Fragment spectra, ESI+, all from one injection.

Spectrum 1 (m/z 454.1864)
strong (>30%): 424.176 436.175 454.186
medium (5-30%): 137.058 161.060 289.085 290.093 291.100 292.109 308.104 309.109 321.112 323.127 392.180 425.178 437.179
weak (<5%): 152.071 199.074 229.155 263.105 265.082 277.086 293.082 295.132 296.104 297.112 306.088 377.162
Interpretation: The ion is C25H28NO7+. Retention 3.9 min.
Peak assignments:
152.071 = C8H10NO2+
161.060 = C10H9O2+
199.074 = C13H11O2+
277.086 = C18H13O3+
289.085 = C19H13O3+
295.132 = C19H19O3+
297.112 = C18H17O4+
308.104 = C19H16O4+•
321.112 = C20H17O4+
323.127 = C20H19O4+
424.176 = C24H26NO6+ (CH2O lost)
436.175 = C25H26NO6+ (H2O lost)
454.186 = C25H28NO7+ (precursor)

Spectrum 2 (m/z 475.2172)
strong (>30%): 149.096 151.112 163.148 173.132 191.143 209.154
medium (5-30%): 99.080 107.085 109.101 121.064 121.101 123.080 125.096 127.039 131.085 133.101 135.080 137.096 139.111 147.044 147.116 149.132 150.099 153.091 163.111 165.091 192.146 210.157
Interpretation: The ion is C22H35O11+. Retention 3.9 min.
Peak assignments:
99.080 = C6H11O+
107.085 = C8H11+
109.101 = C8H13+
121.064 = C8H9O+
121.101 = C9H13+
123.080 = C8H11O+
125.096 = C8H13O+
127.039 = C6H7O3+
131.085 = C10H11+
133.101 = C10H13+
135.080 = C9H11O+
137.096 = C9H13O+
139.111 = C9H15O+
147.044 = C9H7O2+
147.116 = C11H15+
149.096 = C10H13O+
149.132 = C11H17+
151.112 = C10H15O+
153.091 = C9H13O2+
163.111 = C11H15O+
163.148 = C12H19+
165.091 = C10H13O2+
173.132 = C13H17+
191.143 = C13H19O+
209.154 = C13H21O2+

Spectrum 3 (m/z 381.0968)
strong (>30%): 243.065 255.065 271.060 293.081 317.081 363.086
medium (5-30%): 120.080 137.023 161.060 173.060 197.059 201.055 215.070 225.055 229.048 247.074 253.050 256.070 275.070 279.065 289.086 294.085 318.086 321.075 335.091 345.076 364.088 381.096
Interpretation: Formula C21H16O7 ([M+H]+), rings plus double bonds: 14. No structure assigned. Retention 3.9 min.
Peak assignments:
137.023 = C7H5O3+
161.060 = C10H9O2+
173.060 = C11H9O2+
197.059 = C13H9O2+
201.055 = C12H9O3+
215.070 = C13H11O3+
225.055 = C14H9O3+
229.048 = C13H9O4+
243.065 = C14H11O4+
247.074 = C17H11O2+
253.050 = C15H9O4+
255.065 = C15H11O4+
271.060 = C15H11O5+
275.070 = C18H11O3+
279.065 = C17H11O4+
289.086 = C19H13O3+ (C2H4O4 lost)
293.081 = C18H13O4+ (C3H4O3 lost)
317.081 = C20H13O4+ (CH2O2 + H2O lost)
321.075 = C19H13O5+ (C2H4O2 lost)
335.091 = C20H15O5+ (CH2O2 lost)
345.076 = C21H13O5+ (2 H2O lost)
363.086 = C21H15O6+ (H2O lost)
381.096 = C21H17O7+ (precursor)

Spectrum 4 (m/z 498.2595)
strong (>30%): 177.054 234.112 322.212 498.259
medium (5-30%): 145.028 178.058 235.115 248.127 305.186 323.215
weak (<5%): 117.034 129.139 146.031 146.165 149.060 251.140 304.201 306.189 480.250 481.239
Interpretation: Neutral formula C27H35N3O6 ([M+H]+); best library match Di-feruloyl-spermidine, SMILES COc1cc(C=CC(=O)NCCCCNCCCNC(=O)C=Cc2ccc(O)c(OC)c2)ccc1O. Retention 3.9 min.
Peak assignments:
145.028 = C9H5O2+
146.165 = C7H20N3+
177.054 = C10H9O3+ feruloyl acylium
234.112 = C13H16NO3+ (piece *CCCNC(=O)C=Cc1ccc(O)c(OC)c1)
305.186 = C17H25N2O3+
322.212 = C17H28N3O3+
498.259 = C27H36N3O6+ (precursor)

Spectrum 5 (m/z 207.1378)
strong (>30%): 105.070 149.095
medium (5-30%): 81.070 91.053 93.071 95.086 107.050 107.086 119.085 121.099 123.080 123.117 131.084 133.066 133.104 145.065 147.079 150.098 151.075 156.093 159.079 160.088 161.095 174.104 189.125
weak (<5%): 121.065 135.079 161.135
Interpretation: The ion is C13H19O2+. Retention 4.0 min.
Peak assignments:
81.070 = C6H9+
91.053 = C7H7+
93.071 = C7H9+
95.086 = C7H11+
105.070 = C8H9+
107.050 = C7H7O+
107.086 = C8H11+
119.085 = C9H11+ (C4H8O2 lost)
121.065 = C8H9O+ (C5H10O lost)
123.080 = C8H11O+ (C5H8O lost)
123.117 = C9H15+ (C4H4O2 lost)
145.065 = C10H9O+ (C3H10O lost)
147.079 = C10H11O+ (C3H8O lost)
149.095 = C10H13O+ (C3H6O lost)
151.075 = C9H11O2+ (C4H8 lost)
174.104 = C12H14O+•
Ranked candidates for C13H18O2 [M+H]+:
CC1=CCC2(O1)C(C)=CC(=O)CC2(C)C (0.12)
4-Oxo-b-ionone, CC(=O)C=CC1=C(C)C(=O)CCC1(C)C (0.10)
Nectriatone B, CC(=O)C=CC1(C)C(C)C=CC(=O)C1C (0.05)
other (0.73)

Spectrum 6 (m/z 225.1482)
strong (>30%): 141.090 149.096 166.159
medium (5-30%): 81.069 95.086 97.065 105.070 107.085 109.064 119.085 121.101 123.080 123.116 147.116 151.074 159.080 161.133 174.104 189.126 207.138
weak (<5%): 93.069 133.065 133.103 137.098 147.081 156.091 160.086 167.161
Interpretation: C13H21O3+; most likely C13H20O3 as [M+H]+. No structure assigned. Retention 4.0 min.
Peak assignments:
81.069 = C6H9+
93.069 = C7H9+
95.086 = C7H11+
97.065 = C6H9O+
105.070 = C8H9+
107.085 = C8H11+
109.064 = C7H9O+
119.085 = C9H11+
121.101 = C9H13+
123.080 = C8H11O+
123.116 = C9H15+
141.090 = C8H13O2+ (C5H8O lost)
147.081 = C10H11O+ (C3H10O2 lost)
147.116 = C11H15+ (C2H6O3 lost)
149.096 = C10H13O+ (C3H8O2 lost)
151.074 = C9H11O2+ (C4H10O lost)
159.080 = C11H11O+ (C2H10O2 lost)
161.133 = C12H17+ (CH2O2 + H2O lost)
174.104 = C12H14O+•
189.126 = C13H17O+ (2 H2O lost)
207.138 = C13H19O2+ (H2O lost)

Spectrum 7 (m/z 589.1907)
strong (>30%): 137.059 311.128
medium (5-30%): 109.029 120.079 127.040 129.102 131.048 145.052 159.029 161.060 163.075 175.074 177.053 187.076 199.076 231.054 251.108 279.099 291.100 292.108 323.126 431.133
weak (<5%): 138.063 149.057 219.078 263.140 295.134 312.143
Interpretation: The ion is C29H33O13+. Retention 4.0 min.
Peak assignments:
109.029 = C6H5O2+
127.040 = C6H7O3+
137.059 = C8H9O2+
159.029 = C6H7O5+
161.060 = C10H9O2+
163.075 = C10H11O2+
187.076 = C12H11O2+
199.076 = C13H11O2+
311.128 = C19H19O4+
431.133 = C22H23O9+

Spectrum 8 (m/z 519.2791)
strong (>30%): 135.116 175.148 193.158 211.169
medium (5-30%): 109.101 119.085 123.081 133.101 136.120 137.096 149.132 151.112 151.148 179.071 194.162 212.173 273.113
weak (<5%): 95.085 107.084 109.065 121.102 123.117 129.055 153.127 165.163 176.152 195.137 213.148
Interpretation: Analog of 2-Cyclohexen-1-one, 3,5,5-trimethyl-4-[3-[(6-O-beta-D-xylopyranosyl-beta-D-glucopyranosyl)oxy]butyl]- (CC1=C(CCC(C)OC2OC(COC3OCC(O)C(O)C3O)C(O)C(O)C2O)C(C)(C)CC(=O)C1); mass difference +14.0157, +CH2. That gives C25H42O11 ([M+H]+). Likely change: one more CH2 (methylated form or homolog). The scaffold is a hypothesis. Retention 4.1 min.
Peak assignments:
95.085 = C7H11+
107.084 = C8H11+
109.065 = C7H9O+
109.101 = C8H13+
119.085 = C9H11+
121.102 = C9H13+
123.081 = C8H11O+
123.117 = C9H15+
133.101 = C10H13+
135.116 = C10H15+
137.096 = C9H13O+
149.132 = C11H17+
151.112 = C10H15O+
151.148 = C11H19+
153.127 = C10H17O+
165.163 = C12H21+
175.148 = C13H19+
193.158 = C13H21O+
211.169 = C13H23O2+

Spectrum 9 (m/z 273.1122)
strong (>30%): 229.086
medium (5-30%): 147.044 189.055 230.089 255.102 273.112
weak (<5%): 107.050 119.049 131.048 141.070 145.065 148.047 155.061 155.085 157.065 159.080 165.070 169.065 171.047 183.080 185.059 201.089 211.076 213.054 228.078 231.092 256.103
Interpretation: The ion is C16H17O4+. Retention 4.2 min.
Peak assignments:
145.065 = C10H9O+
147.044 = C9H7O2+
157.065 = C11H9O+
189.055 = C11H9O3+ (C5H8O lost)
229.086 = C14H13O3+ (C2H4O lost)
255.102 = C16H15O3+ (H2O lost)
273.112 = C16H17O4+ (precursor)

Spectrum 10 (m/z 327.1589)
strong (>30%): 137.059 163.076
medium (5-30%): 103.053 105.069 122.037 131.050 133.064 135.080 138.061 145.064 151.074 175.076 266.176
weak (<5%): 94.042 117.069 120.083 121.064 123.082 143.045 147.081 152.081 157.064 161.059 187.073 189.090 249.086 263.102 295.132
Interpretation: The ion is C20H23O4+. Retention 4.2 min.
Peak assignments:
103.053 = C8H7+
105.069 = C8H9+
131.050 = C9H7O+
133.064 = C9H9O+
135.080 = C9H11O+
137.059 = C8H9O2+
145.064 = C10H9O+
151.074 = C9H11O2+
163.076 = C10H11O2+
175.076 = C11H11O2+
Ranked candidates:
Secoisolariciresinol, COc1cc(CC(CO)C(CO)Cc2ccc(O)c(OC)c2)ccc1O as [M+H-2H2O]+ (0.30)
COc1ccc2c(c1)CC(C1COc3ccc(OC)cc3C1)CO2 as [M+H]+ (0.03)
other (0.67)

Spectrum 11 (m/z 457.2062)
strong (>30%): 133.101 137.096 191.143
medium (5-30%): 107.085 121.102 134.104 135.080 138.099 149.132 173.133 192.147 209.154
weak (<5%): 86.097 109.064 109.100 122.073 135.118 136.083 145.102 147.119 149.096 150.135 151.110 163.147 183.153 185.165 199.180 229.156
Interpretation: The ion is C22H33O10+. Likely class: Fatty Acyls. Retention 4.2 min.
Peak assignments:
107.085 = C8H11+
133.101 = C10H13+
135.080 = C9H11O+
137.096 = C9H13O+
149.132 = C11H17+
163.147 = C12H19+
173.133 = C13H17+
191.143 = C13H19O+
209.154 = C13H21O2+

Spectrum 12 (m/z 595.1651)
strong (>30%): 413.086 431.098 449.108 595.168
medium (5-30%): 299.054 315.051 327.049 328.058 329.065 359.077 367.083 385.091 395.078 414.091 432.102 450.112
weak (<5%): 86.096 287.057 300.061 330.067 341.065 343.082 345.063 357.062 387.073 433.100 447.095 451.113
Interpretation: The ion is C27H31O15+. Likely class: Flavonoids. Retention 4.2 min.
Peak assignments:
327.049 = C17H11O7+
329.065 = C17H13O7+
341.065 = C18H13O7+
359.077 = C18H15O8+
385.091 = C20H17O8+
413.086 = C21H17O9+
431.098 = C21H19O10+
449.108 = C21H21O11+
595.168 = C27H31O15+ (precursor)

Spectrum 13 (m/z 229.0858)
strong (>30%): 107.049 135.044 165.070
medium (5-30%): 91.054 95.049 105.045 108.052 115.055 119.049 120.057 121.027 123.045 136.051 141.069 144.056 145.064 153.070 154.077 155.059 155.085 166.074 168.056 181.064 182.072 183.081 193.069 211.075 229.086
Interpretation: The ion is C14H13O3+. Retention 4.3 min.
Peak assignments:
91.054 = C7H7+
95.049 = C6H7O+
107.049 = C7H7O+
115.055 = C9H7+
119.049 = C8H7O+
120.057 = C8H8O+•
123.045 = C7H7O2+
135.044 = C8H7O2+ (C6H6O lost)
136.051 = C8H8O2+•
141.069 = C11H9+ (C3H4O3 lost)
145.064 = C10H9O+ (C4H4O2 lost)
153.070 = C12H9+ (C2H4O3 lost)
155.085 = C12H11+ (C2H2O3 lost)
165.070 = C13H9+ (CH2O2 + H2O lost)
181.064 = C13H9O+ (CH4O2 lost)
182.072 = C13H10O+•
183.081 = C13H11O+ (CH2O2 lost)
211.075 = C14H11O2+ (H2O lost)
229.086 = C14H13O3+ (precursor)

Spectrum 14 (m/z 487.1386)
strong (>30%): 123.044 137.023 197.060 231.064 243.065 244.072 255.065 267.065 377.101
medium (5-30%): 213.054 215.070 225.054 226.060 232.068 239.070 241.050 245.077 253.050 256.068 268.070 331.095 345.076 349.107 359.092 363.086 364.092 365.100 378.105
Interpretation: The ion is C28H23O8+. Retention 4.3 min.
Peak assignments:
123.044 = C7H7O2+
137.023 = C7H5O3+
197.060 = C13H9O2+
213.054 = C13H9O3+
215.070 = C13H11O3+
225.054 = C14H9O3+
231.064 = C13H11O4+
239.070 = C15H11O3+
241.050 = C14H9O4+
243.065 = C14H11O4+
244.072 = C14H12O4+•
253.050 = C15H9O4+
255.065 = C15H11O4+
267.065 = C16H11O4+
345.076 = C21H13O5+
349.107 = C21H17O5+
359.092 = C22H15O5+
363.086 = C21H15O6+
377.101 = C22H17O6+

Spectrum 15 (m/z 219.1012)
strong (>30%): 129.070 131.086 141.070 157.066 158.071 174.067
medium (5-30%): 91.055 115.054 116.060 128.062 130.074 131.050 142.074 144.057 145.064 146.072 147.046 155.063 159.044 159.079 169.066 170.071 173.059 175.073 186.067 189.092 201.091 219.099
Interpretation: The ion is C13H15O3+. Retention 4.3 min.
Peak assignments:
91.055 = C7H7+
115.054 = C9H7+
128.062 = C10H8+•
129.070 = C10H9+ (C3H6O3 lost)
131.086 = C10H11+ (C3H4O3 lost)
141.070 = C11H9+ (C2H6O3 lost)
146.072 = C10H10O+•
159.044 = C10H7O2+ (C3H8O lost)
173.059 = C11H9O2+ (C2H6O lost)
174.067 = C11H10O2+•
186.067 = C12H10O2+•
189.092 = C12H13O2+ (CH2O lost)
201.091 = C13H13O2+ (H2O lost)
219.099 = C13H15O3+ (precursor)

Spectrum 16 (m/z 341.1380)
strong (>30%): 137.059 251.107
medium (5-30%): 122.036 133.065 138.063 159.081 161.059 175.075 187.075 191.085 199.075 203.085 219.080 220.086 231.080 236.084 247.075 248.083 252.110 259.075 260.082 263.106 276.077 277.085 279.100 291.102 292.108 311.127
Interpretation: The ion is C20H21O5+. Retention 4.4 min.
Peak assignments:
133.065 = C9H9O+
137.059 = C8H9O2+
159.081 = C11H11O+
161.059 = C10H9O2+
175.075 = C11H11O2+
187.075 = C12H11O2+
191.085 = C15H11+
199.075 = C13H11O2+
203.085 = C16H11+
219.080 = C16H11O+
231.080 = C17H11O+
247.075 = C17H11O2+ (C3H10O3 lost)
248.083 = C17H12O2+•
251.107 = C17H15O2+ (C3H6O3 lost)
259.075 = C18H11O2+ (C2H10O3 lost)
263.106 = C18H15O2+ (C2H6O3 lost)
277.085 = C18H13O3+ (C2H8O2 lost)
279.100 = C18H15O3+ (C2H6O2 lost)
291.102 = C19H15O3+ (CH6O2 lost)
311.127 = C19H19O4+ (CH2O lost)

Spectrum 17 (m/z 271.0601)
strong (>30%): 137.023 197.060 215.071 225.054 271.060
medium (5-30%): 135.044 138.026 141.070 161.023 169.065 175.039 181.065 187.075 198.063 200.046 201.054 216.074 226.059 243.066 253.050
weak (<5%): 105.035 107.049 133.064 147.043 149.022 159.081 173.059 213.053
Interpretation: The ion is C15H11O5+. Retention 4.4 min.
Peak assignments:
135.044 = C8H7O2+
137.023 = C7H5O3+
141.070 = C11H9+
147.043 = C9H7O2+
161.023 = C9H5O3+
169.065 = C12H9O+
173.059 = C11H9O2+ (C4H2O3 lost)
175.039 = C10H7O3+ (C5H4O2 lost)
181.065 = C13H9O+ (C2H2O4 lost)
187.075 = C12H11O2+ (C3O3 lost)
197.060 = C13H9O2+ (C2H2O3 lost)
201.054 = C12H9O3+ (C3H2O2 lost)
215.071 = C13H11O3+ (C2O2 lost)
225.054 = C14H9O3+ (CH2O2 lost)
253.050 = C15H9O4+ (H2O lost)
271.060 = C15H11O5+ (precursor)

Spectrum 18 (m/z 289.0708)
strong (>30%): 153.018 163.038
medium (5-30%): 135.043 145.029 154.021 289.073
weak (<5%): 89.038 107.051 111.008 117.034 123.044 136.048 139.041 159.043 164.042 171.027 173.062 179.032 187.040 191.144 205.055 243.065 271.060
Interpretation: Neutral formula C15H12O6 ([M+H]+); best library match Eriodictyol, SMILES O=C1CC(c2ccc(O)c(O)c2)Oc2cc(O)cc(O)c21. The spectrum does not separate it from O=C1c2cc(O)cc(O)c2OCC1c1ccc(O)c(O)c1. Retention 4.4 min.
Peak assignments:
89.038 = C7H5+
111.008 = C5H3O3+
117.034 = C8H5O+
123.044 = C7H7O2+
135.043 = C8H7O2+
145.029 = C9H5O2+
153.018 = C7H5O4+
163.038 = C9H7O3+
271.060 = C15H11O5+ (H2O lost)
289.073 = C15H13O6+ (precursor)

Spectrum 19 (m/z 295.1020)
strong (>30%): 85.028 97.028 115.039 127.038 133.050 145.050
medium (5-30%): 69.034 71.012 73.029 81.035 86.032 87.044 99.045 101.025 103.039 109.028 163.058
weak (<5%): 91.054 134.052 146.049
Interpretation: The ion is C11H19O9+. Retention 4.5 min.
Peak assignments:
85.028 = C4H5O2+
87.044 = C4H7O2+
97.028 = C5H5O2+
99.045 = C5H7O2+
103.039 = C4H7O3+
109.028 = C6H5O2+
115.039 = C5H7O3+
127.038 = C6H7O3+
133.050 = C5H9O4+
145.050 = C6H9O4+

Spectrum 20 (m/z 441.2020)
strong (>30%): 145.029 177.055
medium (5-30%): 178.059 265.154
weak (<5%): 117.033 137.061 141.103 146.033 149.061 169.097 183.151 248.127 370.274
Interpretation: Diferuloyl putrescine, COc1cc(C=CC(=O)NCCCCNC(=O)C=Cc2ccc(O)c(OC)c2)ccc1O; C24H28N2O6, [M+H]+. No standard was run. Retention 4.6 min.
Peak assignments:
145.029 = C9H5O2+
149.061 = C9H9O2+ (piece *C=Cc1ccc(O)c(OC)c1)
177.055 = C10H9O3+ feruloyl acylium
265.154 = C14H21N2O3+ (piece *NCCCCNC(=O)C=Cc1ccc(O)c(OC)c1)
Ranked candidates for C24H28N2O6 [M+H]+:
Diferuloyl putrescine, COc1cc(C=CC(=O)NCCCCNC(=O)C=Cc2ccc(O)c(OC)c2)ccc1O (0.93)
other (0.07)

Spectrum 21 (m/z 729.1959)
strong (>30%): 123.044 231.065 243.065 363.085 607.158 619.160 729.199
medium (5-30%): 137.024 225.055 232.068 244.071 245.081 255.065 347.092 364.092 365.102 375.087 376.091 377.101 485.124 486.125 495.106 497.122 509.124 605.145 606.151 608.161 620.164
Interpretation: C42H33O12+; most likely C42H32O12 as [M+H]+. No structure assigned. Retention 4.6 min.
Peak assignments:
123.044 = C7H7O2+
137.024 = C7H5O3+
225.055 = C14H9O3+
231.065 = C13H11O4+
243.065 = C14H11O4+
245.081 = C14H13O4+
255.065 = C15H11O4+
363.085 = C21H15O6+
365.102 = C21H17O6+
377.101 = C22H17O6+
486.125 = C35H18O3+•
495.106 = C29H19O8+
497.122 = C29H21O8+
509.124 = C30H21O8+
605.145 = C35H25O10+
606.151 = C35H26O10+•
607.158 = C35H27O10+
619.160 = C36H27O10+
729.199 = C42H33O12+ (precursor)

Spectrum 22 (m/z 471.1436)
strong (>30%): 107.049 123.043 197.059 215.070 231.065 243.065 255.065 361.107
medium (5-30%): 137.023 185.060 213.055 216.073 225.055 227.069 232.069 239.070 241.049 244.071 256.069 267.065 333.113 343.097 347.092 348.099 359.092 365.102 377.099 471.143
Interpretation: C28H23O7+; most likely C28H22O7 as [M+H]+. No structure assigned. Retention 4.6 min.
Peak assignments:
107.049 = C7H7O+
123.043 = C7H7O2+
137.023 = C7H5O3+
185.060 = C12H9O2+
197.059 = C13H9O2+
213.055 = C13H9O3+
215.070 = C13H11O3+
225.055 = C14H9O3+
227.069 = C14H11O3+
231.065 = C13H11O4+
239.070 = C15H11O3+
241.049 = C14H9O4+
243.065 = C14H11O4+
255.065 = C15H11O4+
267.065 = C16H11O4+
348.099 = C21H16O5+•
359.092 = C22H15O5+
361.107 = C22H17O5+
365.102 = C21H17O6+
471.143 = C28H23O7+ (precursor)
Ranked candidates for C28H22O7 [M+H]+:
Scirpusin a, Oc1ccc(C=Cc2cc(O)cc3c2C(c2cc(O)cc(O)c2)C(c2ccc(O)c(O)c2)O3)cc1 (0.15)
other (0.85)

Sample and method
Source given for the study: food metagenome
Mass spectrometer: maXis
Study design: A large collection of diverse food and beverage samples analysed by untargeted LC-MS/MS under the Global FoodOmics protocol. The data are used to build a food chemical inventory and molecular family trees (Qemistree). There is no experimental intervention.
Material: Frederick (purple) passion fruit
Method: dilution 1x
Study: GFOP - subsets - Qemistree
